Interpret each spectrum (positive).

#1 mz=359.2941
105.0697 100 C8H9+
106.0731 53
122.0964 49
123.0997 19
133.1012 17 C10H13+
119.0853 17 C9H11+
131.0856 17
95.0853 16 C7H11+
91.0540 14 C7H7+
69.0699 13 C5H9+
81.0699 13 C6H9+
161.1325 11 C12H17+
93.0695 11 C7H9+
83.0858 11 C6H11+
Interpretation: Composition C24H39O2+; not identified further. Eluted at 8.3 min.
Candidates for C24H38O2 [M+H]+, with the chance of each: 12-[5]-ladderane-dodecanoic acid, O=C(O)CCCCCCCCCCCC1CC2C1C1C3C4CCC4C3C21, p=13%; something else, p=87%

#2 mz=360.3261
360.3258 100 C24H42NO+ (precursor)
105.0698 76 C8H9+
122.0963 63 C8H12N+
71.0857 6 C5H11+
57.0702 4 C4H9+
72.9932 3
148.1138 3
56.0748 3
53.0557 2
Interpretation: Likely formula C24H41NO ([M+H]+, ion C24H42NO+). Class: Fatty Acyls. Eluted at 8.8 min.
Candidates for C24H41NO [M+H]+, with the chance of each: C16 0 N-Acyl 2-phenylethylamine, CCCCCCCCCCCCCCCC(=O)NCCc1ccccc1, p=30%; something else, p=70%

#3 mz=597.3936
147.1166 100 C11H15+
173.1324 40 C13H17+
119.0854 33 C9H11+
107.0856 22 C8H11+
135.0805 21 C9H11O+
109.1012 20 C8H13+
145.1009 18 C11H13+
159.1166 13 C12H15+
201.1271 13 C14H17O+
157.1013 13 C12H13+
133.1012 12 C10H13+
135.1166 11 C10H15+
161.1323 11 C12H17+
197.1329 11 C15H17+
Interpretation: Composition C40H53O4+; not identified further. Class: Prenol lipids. Eluted at 8.6 min.

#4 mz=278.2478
67.0545 100 C5H7+
79.0544 50 C6H7+
278.2480 45 C18H32NO+ (precursor)
109.1013 34 C8H13+
84.0807 34 C5H10N+
69.0701 23 C5H9+
192.1745 23 C13H22N+
81.0700 16 C6H9+
108.0804 14 C7H10N+
80.0495 12 C5H6N+
164.1434 11 C11H18N+
56.0499 11 C3H6N+
78.0464 9
122.0965 9 C8H12N+
Interpretation: Composition C18H32NO+; not identified further. Eluted at 8.6 min.

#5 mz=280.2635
69.0701 100 C5H9+
280.2628 70 C18H34NO+ (precursor)
84.0808 66 C5H10N+
194.1900 51 C13H24N+
67.0545 32 C5H7+
126.1278 25 C8H16N+
86.0963 22 C5H12N+
81.0699 20 C6H9+
152.1434 20 C10H18N+
68.0624 16
70.0654 15 C4H8N+
56.0500 15 C3H6N+
98.0963 15 C6H12N+
55.0547 13 C4H7+
Interpretation: Composition C18H34NO+; not identified further. Eluted at 8.9 min.

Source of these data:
Source given for the study: environmental samples
Mass spectrometer: Q Exactive
Sample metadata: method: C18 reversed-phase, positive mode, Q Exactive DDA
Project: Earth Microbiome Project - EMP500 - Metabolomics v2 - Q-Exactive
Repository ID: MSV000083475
